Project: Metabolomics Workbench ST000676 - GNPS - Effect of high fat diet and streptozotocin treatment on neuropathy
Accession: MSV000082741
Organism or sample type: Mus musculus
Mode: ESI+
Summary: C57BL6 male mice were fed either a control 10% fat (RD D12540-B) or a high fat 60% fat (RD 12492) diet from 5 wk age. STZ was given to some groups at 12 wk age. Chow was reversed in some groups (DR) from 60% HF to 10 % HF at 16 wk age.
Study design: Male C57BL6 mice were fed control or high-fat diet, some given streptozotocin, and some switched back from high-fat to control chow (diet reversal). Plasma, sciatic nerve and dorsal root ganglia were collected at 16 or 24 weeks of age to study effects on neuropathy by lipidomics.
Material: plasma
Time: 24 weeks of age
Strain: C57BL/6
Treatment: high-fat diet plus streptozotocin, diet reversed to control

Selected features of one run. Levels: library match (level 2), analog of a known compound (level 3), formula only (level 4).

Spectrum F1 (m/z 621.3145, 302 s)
621.3122; 1.00 = precursor / 509.1837; 0.23 = C25H35O7P2+ / 565.2473; 0.20 = C29H43O7P2+ / 453.1240; 0.05 = C21H27O7P2+ / 335.1768; 0.04 / 279.1145; 0.03 / 223.0502; 0.03 / 271.2051; 0.02 = C19H27O+ / 397.0597; 0.01 = C17H19O7P2+ / 433.1520; 0.01 = C19H31O7P2+ / 215.1402; 0.01 = C15H19O+ / 619.3315; 0.01 / 535.2368; 0.01 / 377.0869; 0.01
Annotation: C33H51O7P2+; most likely C33H50O7P2 as [M+H]+. No structure assigned.
Ranked candidates for C33H50O7P2 [M+H]+: 0.30 CC(C)(C)c1ccc(OP2OCC3(CO2)COP(=O)(Oc2ccc(C(C)(C)C)cc2C(C)(C)C)OC3)c(C(C)(C)C)c1 | 0.04 CC(C)(C)c1ccc(OP2(=O)OCC3(CO2)COP(=O)(c2ccc(C(C)(C)C)cc2C(C)(C)C)OC3)c(C(C)(C)C)c1 (in silico) | 0.66 not listed

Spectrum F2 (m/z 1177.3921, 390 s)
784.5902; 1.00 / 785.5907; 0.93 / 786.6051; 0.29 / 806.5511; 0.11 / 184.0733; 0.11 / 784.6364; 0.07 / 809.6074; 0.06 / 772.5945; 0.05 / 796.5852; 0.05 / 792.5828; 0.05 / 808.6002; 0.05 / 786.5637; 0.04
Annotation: No confident match or formula.

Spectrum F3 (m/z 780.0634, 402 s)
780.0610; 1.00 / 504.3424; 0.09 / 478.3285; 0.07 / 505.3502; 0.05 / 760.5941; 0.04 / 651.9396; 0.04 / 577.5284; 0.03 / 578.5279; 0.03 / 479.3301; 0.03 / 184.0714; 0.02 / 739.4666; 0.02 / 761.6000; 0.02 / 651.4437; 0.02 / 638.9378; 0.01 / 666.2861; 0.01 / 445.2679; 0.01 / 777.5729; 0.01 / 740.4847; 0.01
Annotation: Unknown.

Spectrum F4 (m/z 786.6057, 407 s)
786.6022; 1.00 = precursor / 184.0724; 0.21 = C5H15NO4P+ / 784.0971; 0.05 / 124.9994; 0.02 = C2H6O4P+ / 522.3569; 0.02 = C26H53NO7P+ / 184.9615; 0.01 / 504.3456; 0.01 = C26H51NO6P+ / 185.1676; 0.01 / 184.8561; 0.01 / 86.0971; 0.01 / 603.5358; 0.01
Annotation: Level 3: PC 36:2 | C44H84NO8P | [M+H]+.

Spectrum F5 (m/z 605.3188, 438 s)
605.3175; 1.00 = precursor / 335.1780; 0.43 = C19H28O3P+ / 279.1146; 0.38 / 271.2060; 0.26 = C19H27O+ / 223.0517; 0.16 / 549.2564; 0.15 / 297.1261; 0.11 / 493.1931; 0.10 / 215.1429; 0.10 = C15H19O+ / 343.0869; 0.09 / 241.0628; 0.06 / 243.1746; 0.06 = C17H23O+ / 361.0977; 0.06 / 213.1636; 0.05 = C16H21+ / 437.1293; 0.05 / 399.1502; 0.04 / 603.3867; 0.04 / 159.0800; 0.04 = C11H11O+
Annotation: Formula C33H50O6P2, ion [M+H]+. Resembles Bis (2,4-di-tert-butylphenyl) pentaerythritol diphosphite (c1cc(OP2OCC3(CO2)COP(Oc2ccc(C(C)(C)C)cc2C(C)(C)C)OC3)c(C(C)(C)C)cc1C(C)(C)C) but not peak for peak; possibly an isomer.

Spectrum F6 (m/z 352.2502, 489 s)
74.0969; 1.00 = C4H12N+ / 352.2480; 0.75 = precursor / 279.0998; 0.08 / 59.0622; 0.03
Annotation: Composition C20H34NO4+; not identified further.

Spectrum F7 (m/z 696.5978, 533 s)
581.5436; 1.00 = C37H73O4+ / 369.3511; 0.80 = C27H45+ / 679.5629; 0.15 = C45H75O4+ / 311.2206; 0.11 = C18H31O4+ / 293.2110; 0.10 = C18H29O3+ / 579.5313; 0.09 = C37H71O4+
Annotation: C45H78NO4+; most likely C45H74O4 as [M+NH4]+. No structure assigned.

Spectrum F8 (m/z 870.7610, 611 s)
870.7585; 1.00 = precursor / 549.4896; 0.40 = C35H65O4+ / 597.4901; 0.18 = C39H65O4+ / 853.7336; 0.16 = C55H97O6+ / 599.5054; 0.12 = C39H67O4+ / 603.5358; 0.08 = C39H71O4+ / 575.5067; 0.08 = C37H67O4+ / 571.4738; 0.07 = C37H63O4+ / 573.4875; 0.06 = C37H65O4+ / 577.5223; 0.05 = C37H69O4+ / 551.5054; 0.04 = C35H67O4+ / 287.2368; 0.04 = C20H31O+ / 601.5187; 0.03 = C39H69O4+ / 313.2749; 0.03 = C19H37O3+ / 269.2265; 0.02 = C20H29+ / 625.5237; 0.02 / 311.2594; 0.02 / 835.7292; 0.02
Annotation: triacylglycerol; TG 52:5; C55H96O6; [M+NH4]+. Only the total of carbons and double bonds is known.

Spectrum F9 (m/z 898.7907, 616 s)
898.7898; 1.00 = precursor / 601.5202; 0.73 = C39H69O4+ / 881.7640; 0.64 = C57H101O6+ / 599.5051; 0.63 = C39H67O4+ / 603.5351; 0.12 = C39H71O4+ / 863.7557; 0.08 / 627.5388; 0.06 = C41H71O4+ / 263.2380; 0.05 = C18H31O+ / 578.5246; 0.05 = C40H68NO+ / 579.5297; 0.05 = C37H71O4+ / 577.5166; 0.05 = C37H69O4+ / 895.9230; 0.05 / 575.5063; 0.04 = C37H67O4+ / 339.2910; 0.04 / 573.4885; 0.04 = C37H65O4+ / 576.5083; 0.03 / 625.5158; 0.03 = C41H69O4+ / 337.2767; 0.03
Annotation: Level 3: TG 54:5 | C57H100O6 | [M+NH4]+. Only the total of carbons and double bonds is known.

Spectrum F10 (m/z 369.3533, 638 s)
369.3524; 1.00 = precursor / 161.1321; 0.34 = C12H17+ / 147.1164; 0.30 = C11H15+ / 135.1164; 0.19 = C10H15+ / 175.1478; 0.16 = C13H19+ / 243.2116; 0.15 = C18H27+ / 215.1795; 0.13 = C16H23+ / 149.1321; 0.13 = C11H17+ / 259.2424; 0.12 = C19H31+ / 257.2265; 0.11 = C19H29+ / 287.2738; 0.10 = C21H35+ / 189.1635; 0.10 = C14H21+ / 133.1010; 0.10 = C10H13+ / 203.1791; 0.09 = C15H23+ / 233.2263; 0.09 = C17H29+ / 119.0852; 0.08 = C9H11+ / 273.2589; 0.08 = C20H33+ / 201.1636; 0.08 = C15H21+
Annotation: Composition C27H45+; not identified further.

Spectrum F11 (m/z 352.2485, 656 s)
74.0971; 1.00 = C4H12N+ / 352.2488; 0.45 = precursor
Annotation: Composition C20H34NO4+; not identified further.

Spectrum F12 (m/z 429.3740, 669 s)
429.3724; 1.00 = precursor / 165.0903; 0.17 = C10H13O2+ / 191.1047; 0.05 = C12H15O2+ / 205.1236; 0.04 = C13H17O2+ / 163.1124; 0.03 = C11H15O+ / 369.3500; 0.03 = C27H45+ / 383.3340; 0.03 / 411.3595; 0.03 = C29H47O+ / 88.1114; 0.03 / 177.0873; 0.02 / 149.0986; 0.02 / 201.1309; 0.02 / 219.1342; 0.02 / 303.2341; 0.02 = C20H31O2+ / 175.1110; 0.02 = C12H15O+ / 215.1888; 0.02 / 151.1570; 0.02 / 135.0837; 0.02
Annotation: Composition C29H49O2+; not identified further.

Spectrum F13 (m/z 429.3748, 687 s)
429.3740; 1.00 = precursor / 165.0897; 0.17 = C10H13O2+ / 163.1113; 0.03 = C11H15O+ / 205.1226; 0.03 = C13H17O2+ / 191.1070; 0.02 = C12H15O2+ / 219.1382; 0.02 = C14H19O2+ / 177.0890; 0.02 = C11H13O2+ / 149.0954; 0.02 = C10H13O+ / 411.3665; 0.02 / 401.3400; 0.01 = C27H45O2+ / 233.1525; 0.01 = C15H21O2+ / 175.1100; 0.01 = C12H15O+ / 201.1259; 0.01 = C14H17O+ / 247.1683; 0.01 = C16H23O2+ / 383.3316; 0.01 = C27H43O+ / 187.1082; 0.01 / 359.2999; 0.01 / 303.2231; 0.01
Annotation: Composition C29H49O2+; not identified further.
Ranked candidates: 0.12 Cc1c(C)c2c(c(C)c1O)C=CC(C)(CCCC(C)CCCC(C)CCCC(C)C)O2 as [M+H]+ | 0.09 Tocopherylquinone, CC1=C(C)C(=O)C(CCC(C)(O)CCCC(C)CCCC(C)CCCC(C)C)=C(C)C1=O as [M+H-H2O]+ | 0.04 Cc1c(C)c2c(c(C)c1O)CCC(C)(CCCC(C)CCCC(C)CCCC(C)(C)O)O2 as [M+H-H2O]+ | 0.03 13-hydroxy-alpha-tocopherol, Cc1c(C)c2c(c(C)c1O)CCC(C)(CCCC(C)CCCC(C)CCCC(C)CO)O2 as [M+H-H2O]+ | 0.72 not listed

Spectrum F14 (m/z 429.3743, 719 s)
429.3741; 1.00 = precursor / 165.0900; 0.16 = C10H13O2+ / 163.1105; 0.03 = C11H15O+ / 205.1217; 0.03 = C13H17O2+ / 191.1058; 0.02 = C12H15O2+ / 177.0894; 0.02 = C11H13O2+ / 219.1362; 0.02 = C14H19O2+ / 149.0945; 0.02 = C10H13O+ / 401.3425; 0.02 = C27H45O2+ / 411.3607; 0.01 = C29H47O+ / 175.1109; 0.01 = C12H15O+ / 233.1533; 0.01 = C15H21O2+ / 201.1270; 0.01 = C14H17O+ / 303.2310; 0.01 = C20H31O2+ / 289.2162; 0.01 = C19H29O2+ / 317.2481; 0.01 = C21H33O2+ / 247.1681; 0.01 / 137.0949; 0.01
Annotation: Composition C29H49O2+; not identified further. Class: Prenol lipids.
